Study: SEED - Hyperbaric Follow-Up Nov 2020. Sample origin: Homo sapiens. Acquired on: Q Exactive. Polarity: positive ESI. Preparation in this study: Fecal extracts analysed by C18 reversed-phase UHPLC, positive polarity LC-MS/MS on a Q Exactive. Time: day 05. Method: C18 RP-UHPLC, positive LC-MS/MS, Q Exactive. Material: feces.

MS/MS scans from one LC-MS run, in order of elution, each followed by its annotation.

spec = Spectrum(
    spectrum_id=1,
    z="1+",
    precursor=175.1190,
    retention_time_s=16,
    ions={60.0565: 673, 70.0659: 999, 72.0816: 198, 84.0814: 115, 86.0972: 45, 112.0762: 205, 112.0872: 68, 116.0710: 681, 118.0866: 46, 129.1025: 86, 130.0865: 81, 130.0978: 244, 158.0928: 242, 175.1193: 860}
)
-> Arginine, C6H14N4O2, [M+H]+, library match (level 2). SMILES N=C(N)NCCCC(N)C(=O)O.
Annotated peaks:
  m/z 175.1193 precursor
  m/z 158.0928 C6H12N3O2+
  m/z 130.0978 C5H12N3O+
  m/z 116.0710 C5H10NO2+ (*CCCC(N)C(=O)O)
  m/z 112.0872 C5H10N3+
  m/z 72.0816 C4H10N+
  m/z 70.0659 C4H8N+

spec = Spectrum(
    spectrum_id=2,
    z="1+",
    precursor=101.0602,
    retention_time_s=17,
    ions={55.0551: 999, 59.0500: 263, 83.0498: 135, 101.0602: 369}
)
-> C5H9O2+; most likely C5H8O2 as [M+H]+. No structure assigned. Confidence 0.99.
Ranked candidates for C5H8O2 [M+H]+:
  5-valerolactone, O=C1CCCCO1 0.44
  Gamma-Valerolactone, CC1CCC(=O)O1 0.05
  something else 0.51
Annotated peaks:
  m/z 101.0602 precursor
  m/z 83.0498 C5H7O+
  m/z 59.0500 C3H7O+
  m/z 55.0551 C4H7+

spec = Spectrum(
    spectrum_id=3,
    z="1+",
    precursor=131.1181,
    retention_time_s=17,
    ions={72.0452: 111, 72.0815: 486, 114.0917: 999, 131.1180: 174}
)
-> C6H14N2O, seen as [M+H]+; assigned to N-acetylputrescine, CC(=O)NCCCCN. Confidence 1.00.
Ranked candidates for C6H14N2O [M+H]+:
  N-acetylputrescine, CC(=O)NCCCCN 1.00
  something else 0.00
Annotated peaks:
  m/z 131.1180 precursor
  m/z 114.0917 C6H12NO+
  m/z 72.0815 C4H10N+ (*CCCCN)
  m/z 72.0452 C3H6NO+

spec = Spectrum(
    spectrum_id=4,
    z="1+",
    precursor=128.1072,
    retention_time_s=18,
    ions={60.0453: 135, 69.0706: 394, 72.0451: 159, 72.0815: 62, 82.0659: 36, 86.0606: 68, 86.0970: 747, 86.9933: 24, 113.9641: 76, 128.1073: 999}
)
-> Composition C7H14NO+; not identified further. Confidence 1.00.
Annotated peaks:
  m/z 128.1073 precursor
  m/z 86.0970 C5H12N+
  m/z 86.0606 C4H8NO+
  m/z 82.0659 C5H8N+
  m/z 72.0815 C4H10N+
  m/z 72.0451 C3H6NO+
  m/z 69.0706 C5H9+
  m/z 60.0453 C2H6NO+

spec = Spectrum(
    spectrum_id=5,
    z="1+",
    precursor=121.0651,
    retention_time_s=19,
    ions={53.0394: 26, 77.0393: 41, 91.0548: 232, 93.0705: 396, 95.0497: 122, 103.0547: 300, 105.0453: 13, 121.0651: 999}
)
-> Composition C8H9O+; not identified further. Confidence 1.00.
Annotated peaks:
  m/z 121.0651 precursor
  m/z 103.0547 C8H7+
  m/z 95.0497 C6H7O+
  m/z 93.0705 C7H9+
  m/z 91.0548 C7H7+
  m/z 77.0393 C6H5+
  m/z 53.0394 C4H5+

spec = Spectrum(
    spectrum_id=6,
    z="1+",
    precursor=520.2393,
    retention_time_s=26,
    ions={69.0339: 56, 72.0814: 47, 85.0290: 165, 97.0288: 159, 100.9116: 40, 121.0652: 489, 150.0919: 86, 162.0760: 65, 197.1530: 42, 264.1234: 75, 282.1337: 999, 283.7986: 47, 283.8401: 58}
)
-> Precursor ion composition C23H38NO12+; no structure assigned.
Annotated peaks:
  m/z 282.1337 C14H20NO5+
  m/z 264.1234 C14H18NO4+
  m/z 162.0760 C6H12NO4+
  m/z 150.0919 C9H12NO+
  m/z 121.0652 C8H9O+
  m/z 97.0288 C5H5O2+
  m/z 85.0290 C4H5O2+
  m/z 69.0339 C4H5O+

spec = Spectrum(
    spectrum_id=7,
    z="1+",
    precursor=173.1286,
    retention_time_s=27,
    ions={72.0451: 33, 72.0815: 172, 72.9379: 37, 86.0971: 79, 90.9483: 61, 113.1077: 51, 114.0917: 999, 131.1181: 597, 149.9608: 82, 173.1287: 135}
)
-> Composition C8H17N2O2+; not identified further. Possibly formed in the source. Confidence 1.00.
Annotated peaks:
  m/z 173.1287 precursor
  m/z 131.1181 C6H15N2O+
  m/z 114.0917 C6H12NO+
  m/z 113.1077 C6H13N2+
  m/z 86.0971 C5H12N+
  m/z 72.0815 C4H10N+

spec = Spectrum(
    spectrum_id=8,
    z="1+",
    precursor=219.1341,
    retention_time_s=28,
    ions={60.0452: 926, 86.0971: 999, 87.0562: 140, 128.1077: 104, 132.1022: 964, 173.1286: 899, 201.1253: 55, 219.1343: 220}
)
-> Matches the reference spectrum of Serylleucine. Formula C9H18N2O4, ion [M+H]+, structure CC(C)CC(NC(=O)C(N)CO)C(=O)O. Regioisomers cannot be ruled out by MS2.
Annotated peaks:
  m/z 219.1343 precursor
  m/z 173.1286 C8H17N2O2+
  m/z 132.1022 C6H14NO2+
  m/z 128.1077 C7H14NO+
  m/z 87.0562 C3H7N2O+
  m/z 86.0971 C5H12N+
  m/z 60.0452 C2H6NO+

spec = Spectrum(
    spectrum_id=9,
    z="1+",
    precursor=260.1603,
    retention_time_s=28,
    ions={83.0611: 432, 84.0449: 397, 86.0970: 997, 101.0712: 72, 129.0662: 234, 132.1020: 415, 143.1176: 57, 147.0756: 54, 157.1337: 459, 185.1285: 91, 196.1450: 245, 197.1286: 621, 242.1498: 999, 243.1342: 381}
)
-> C11H22N3O4+; most likely C11H21N3O4 as [M+H]+. No structure assigned. Confidence 0.98.
Ranked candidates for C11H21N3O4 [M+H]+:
  Gln-Ile, CCC(C)C(NC(=O)C(N)CCC(N)=O)C(=O)O 0.10
  Gln-Leu, CC(C)CC(NC(=O)C(N)CCC(N)=O)C(=O)O 0.06
  something else 0.84
Annotated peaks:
  m/z 243.1342 C11H19N2O4+
  m/z 242.1498 C11H20N3O3+
  m/z 197.1286 C10H17N2O2+
  m/z 196.1450 C10H18N3O+
  m/z 185.1285 C9H17N2O2+
  m/z 157.1337 C8H17N2O+
  m/z 143.1176 C7H15N2O+
  m/z 132.1020 C6H14NO2+
  m/z 129.0662 C5H9N2O2+
  m/z 101.0712 C4H9N2O+
  m/z 86.0970 C5H12N+
  m/z 84.0449 C4H6NO+
  m/z 83.0611 C4H7N2+

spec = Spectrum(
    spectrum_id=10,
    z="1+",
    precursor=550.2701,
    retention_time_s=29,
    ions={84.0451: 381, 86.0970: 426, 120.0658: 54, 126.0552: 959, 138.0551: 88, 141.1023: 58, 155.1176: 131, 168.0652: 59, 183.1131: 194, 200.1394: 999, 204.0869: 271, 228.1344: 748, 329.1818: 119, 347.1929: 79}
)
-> C22H40N5O11+; most likely C22H39N5O11 as [M+H]+. No structure assigned. Confidence 0.98.
Ranked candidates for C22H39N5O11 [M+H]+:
  CCC(C)C(NC(=O)C(N)CC(=O)NC1OC(CO)C(O)C(O)C1NC(C)=O)C(=O)NC(C(=O)O)C(C)O (in silico) 0.08
  CCC(C)C(NC(=O)C(N)CC(N)=O)C(=O)NC(C(=O)O)C(C)OC1OC(CO)C(O)C(O)C1NC(C)=O (in silico) 0.03
  something else 0.89
Annotated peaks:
  m/z 347.1929 C14H27N4O6+
  m/z 228.1344 C10H18N3O3+
  m/z 204.0869 C8H14NO5+
  m/z 200.1394 C9H18N3O2+
  m/z 183.1131 C9H15N2O2+
  m/z 168.0652 C8H10NO3+
  m/z 155.1176 C8H15N2O+
  m/z 141.1023 C7H13N2O+
  m/z 138.0551 C7H8NO2+
  m/z 126.0552 C6H8NO2+
  m/z 120.0658 C4H10NO3+
  m/z 86.0970 C5H12N+
  m/z 84.0451 C4H6NO+

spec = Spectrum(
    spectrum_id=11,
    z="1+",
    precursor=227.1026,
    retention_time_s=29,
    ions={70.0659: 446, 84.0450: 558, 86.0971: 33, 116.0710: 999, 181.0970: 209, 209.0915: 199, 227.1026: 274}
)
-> C10H14N2O4, seen as [M+H]+. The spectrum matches PyroGlu-Pro, O=C(O)C1CCCN1C(=O)C1CCC(=O)N1 (MSI level 2).
Annotated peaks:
  m/z 227.1026 precursor
  m/z 209.0915 C10H13N2O3+
  m/z 181.0970 C9H13N2O2+
  m/z 116.0710 C5H10NO2+
  m/z 84.0450 C4H6NO+ (*C1CCC(=O)N1)
  m/z 70.0659 C4H8N+ pyrrolinium (proline/pyrrolidine immonium)

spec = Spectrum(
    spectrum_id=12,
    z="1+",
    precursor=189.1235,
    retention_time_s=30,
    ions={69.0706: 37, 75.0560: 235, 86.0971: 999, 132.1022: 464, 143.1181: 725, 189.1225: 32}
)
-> C8H17N2O3+; most likely C8H16N2O3 as [M+H]+. No structure assigned. Likely class: Carboxylic acids and derivatives. Confidence 0.98.
Ranked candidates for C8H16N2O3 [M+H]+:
  Gly-Ile, CCC(C)C(NC(=O)CN)C(=O)O 0.16
  Gly-Leu, CC(C)CC(NC(=O)CN)C(=O)O 0.12
  something else 0.72
Annotated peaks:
  m/z 189.1225 precursor
  m/z 143.1181 C7H15N2O+
  m/z 132.1022 C6H14NO2+
  m/z 86.0971 C5H12N+
  m/z 75.0560 C2H7N2O+

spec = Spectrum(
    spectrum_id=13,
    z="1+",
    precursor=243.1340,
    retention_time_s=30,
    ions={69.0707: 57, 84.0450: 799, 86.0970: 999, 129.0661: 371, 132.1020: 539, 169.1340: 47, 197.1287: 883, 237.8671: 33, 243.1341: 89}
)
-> Composition C11H19N2O4+; not identified further. Confidence 1.00.
Annotated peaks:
  m/z 243.1341 precursor
  m/z 197.1287 C10H17N2O2+
  m/z 169.1340 C9H17N2O+
  m/z 132.1020 C6H14NO2+
  m/z 129.0661 C5H9N2O2+
  m/z 86.0970 C5H12N+
  m/z 84.0450 C4H6NO+
  m/z 69.0707 C5H9+

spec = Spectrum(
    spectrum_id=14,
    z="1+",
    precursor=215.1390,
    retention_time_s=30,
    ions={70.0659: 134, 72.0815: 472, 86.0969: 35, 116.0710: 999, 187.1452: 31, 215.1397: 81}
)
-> Putatively Valylproline (C10H18N2O3, [M+H]+): CC(C)C(N)C(=O)N1CCCC1C(=O)O.
Annotated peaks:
  m/z 215.1397 precursor
  m/z 116.0710 C5H10NO2+ (*N1CCCC1C(=O)O)
  m/z 86.0969 C5H12N+
  m/z 72.0815 C4H10N+ valine immonium
  m/z 70.0659 C4H8N+ pyrrolinium (proline/pyrrolidine immonium)

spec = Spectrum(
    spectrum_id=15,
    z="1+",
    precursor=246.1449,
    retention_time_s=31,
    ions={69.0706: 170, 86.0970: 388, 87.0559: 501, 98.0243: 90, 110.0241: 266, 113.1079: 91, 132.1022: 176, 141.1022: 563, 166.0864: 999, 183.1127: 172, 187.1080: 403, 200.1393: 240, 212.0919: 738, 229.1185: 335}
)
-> C10H20N3O4+; most likely C10H19N3O4 as [M+H]+. No structure assigned. Likely class: Carboxylic acids and derivatives. Confidence 0.99.
Ranked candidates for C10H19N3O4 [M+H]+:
  Asparaginyl-Isoleucine, CCC(C)C(NC(=O)C(N)CC(N)=O)C(=O)O 0.18
  Asn-Leu, CC(C)CC(NC(=O)C(N)CC(N)=O)C(=O)O 0.04
  something else 0.78
Annotated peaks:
  m/z 229.1185 C10H17N2O4+
  m/z 200.1393 C9H18N3O2+
  m/z 187.1080 C8H15N2O3+
  m/z 183.1127 C9H15N2O2+
  m/z 166.0864 C9H12NO2+
  m/z 141.1022 C7H13N2O+
  m/z 132.1022 C6H14NO2+
  m/z 113.1079 C6H13N2+
  m/z 110.0241 C5H4NO2+
  m/z 98.0243 C4H4NO2+
  m/z 87.0559 C3H7N2O+
  m/z 86.0970 C5H12N+
  m/z 69.0706 C5H9+

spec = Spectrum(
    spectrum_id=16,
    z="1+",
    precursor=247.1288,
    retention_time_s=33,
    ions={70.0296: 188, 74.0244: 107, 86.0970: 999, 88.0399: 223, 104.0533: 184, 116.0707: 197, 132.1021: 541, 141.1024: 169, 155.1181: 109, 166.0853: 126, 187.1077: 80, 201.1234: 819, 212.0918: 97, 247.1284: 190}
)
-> C10H19N2O5+; most likely C10H18N2O5 as [M+H]+. No structure assigned. Confidence 0.96.
Ranked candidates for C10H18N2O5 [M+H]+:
  beta-Aspartylleucine, CC(C)CC(NC(=O)CC(N)C(=O)O)C(=O)O 0.43
  Asp-Ile, CCC(C)C(NC(=O)C(N)CC(=O)O)C(=O)O 0.03
  something else 0.54
Annotated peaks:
  m/z 247.1284 precursor
  m/z 212.0918 C10H14NO4+
  m/z 201.1234 C9H17N2O3+
  m/z 187.1077 C8H15N2O3+
  m/z 155.1181 C8H15N2O+
  m/z 141.1024 C7H13N2O+
  m/z 132.1021 C6H14NO2+
  m/z 116.0707 C5H10NO2+
  m/z 88.0399 C3H6NO2+
  m/z 86.0970 C5H12N+
  m/z 74.0244 C2H4NO2+
  m/z 70.0296 C3H4NO+

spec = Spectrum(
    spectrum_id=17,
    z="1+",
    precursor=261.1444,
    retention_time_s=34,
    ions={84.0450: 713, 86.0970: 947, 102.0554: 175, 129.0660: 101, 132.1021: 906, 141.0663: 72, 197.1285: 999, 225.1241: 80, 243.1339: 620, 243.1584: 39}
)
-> C11H21N2O5+; most likely C11H20N2O5 as [M+H]+. No structure assigned. Likely class: Carboxylic acids and derivatives. Confidence 0.98.
Ranked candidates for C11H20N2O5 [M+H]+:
  Glu-Leu, CC(C)CC(NC(=O)C(N)CCC(=O)O)C(=O)O 0.50
  glutamylisoleucine, CCC(C)C(NC(=O)C(N)CCC(=O)O)C(=O)O 0.04
  something else 0.46
Annotated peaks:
  m/z 243.1339 C11H19N2O4+
  m/z 225.1241 C11H17N2O3+
  m/z 197.1285 C10H17N2O2+
  m/z 141.0663 C6H9N2O2+
  m/z 132.1021 C6H14NO2+
  m/z 129.0660 C5H9N2O2+
  m/z 102.0554 C4H8NO2+
  m/z 86.0970 C5H12N+
  m/z 84.0450 C4H6NO+

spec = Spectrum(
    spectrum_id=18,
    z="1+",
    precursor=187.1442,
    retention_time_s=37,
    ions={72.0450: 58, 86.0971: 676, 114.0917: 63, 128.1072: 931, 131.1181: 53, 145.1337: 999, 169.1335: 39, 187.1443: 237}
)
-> Putatively N-(5-acetamidopentyl)acetamide (C9H18N2O2, [M+H]+): CC(=O)NCCCCCNC(C)=O.
Annotated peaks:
  m/z 187.1443 precursor
  m/z 169.1335 C9H17N2O+
  m/z 145.1337 C7H17N2O+
  m/z 128.1072 C7H14NO+ (*CCCCCNC(C)=O)
  m/z 86.0971 C5H12N+
  m/z 72.0450 C3H6NO+

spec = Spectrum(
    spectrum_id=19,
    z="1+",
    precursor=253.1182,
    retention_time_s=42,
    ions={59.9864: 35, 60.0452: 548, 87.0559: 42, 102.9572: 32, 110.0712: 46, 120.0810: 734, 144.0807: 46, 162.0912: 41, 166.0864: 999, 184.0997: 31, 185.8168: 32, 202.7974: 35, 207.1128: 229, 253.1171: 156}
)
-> [M+H]+ of C12H16N2O4: Ser-phe, NC(CO)C(=O)NC(Cc1ccccc1)C(=O)O, or an isomer much like it. Confidence 0.93.
Ranked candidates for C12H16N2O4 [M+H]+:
  Ser-phe, NC(CO)C(=O)NC(Cc1ccccc1)C(=O)O 0.93
  something else 0.07
Annotated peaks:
  m/z 253.1171 precursor
  m/z 207.1128 C11H15N2O2+
  m/z 166.0864 C9H12NO2+
  m/z 162.0912 C10H12NO+
  m/z 144.0807 C10H10N+
  m/z 120.0810 C8H10N+
  m/z 87.0559 C3H7N2O+
  m/z 60.0452 C2H6NO+

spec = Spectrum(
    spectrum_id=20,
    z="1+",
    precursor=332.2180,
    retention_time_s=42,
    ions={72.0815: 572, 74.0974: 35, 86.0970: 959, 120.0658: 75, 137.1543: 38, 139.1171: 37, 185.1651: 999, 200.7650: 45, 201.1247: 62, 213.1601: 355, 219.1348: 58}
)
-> C15H30N3O5+; most likely C15H29N3O5 as [M+H]+. No structure assigned. Confidence 0.97.
Ranked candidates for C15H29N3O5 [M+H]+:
  Leu-Val-Thr, CC(C)CC(N)C(=O)NC(C(=O)NC(C(=O)O)C(C)O)C(C)C 0.09
  Ile-Val-Thr, CCC(C)C(N)C(=O)NC(C(=O)NC(C(=O)O)C(C)O)C(C)C 0.03
  something else 0.88
Annotated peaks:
  m/z 219.1348 C9H19N2O4+
  m/z 213.1601 C11H21N2O2+
  m/z 201.1247 C9H17N2O3+
  m/z 185.1651 C10H21N2O+
  m/z 120.0658 C4H10NO3+
  m/z 86.0970 C5H12N+
  m/z 72.0815 C4H10N+
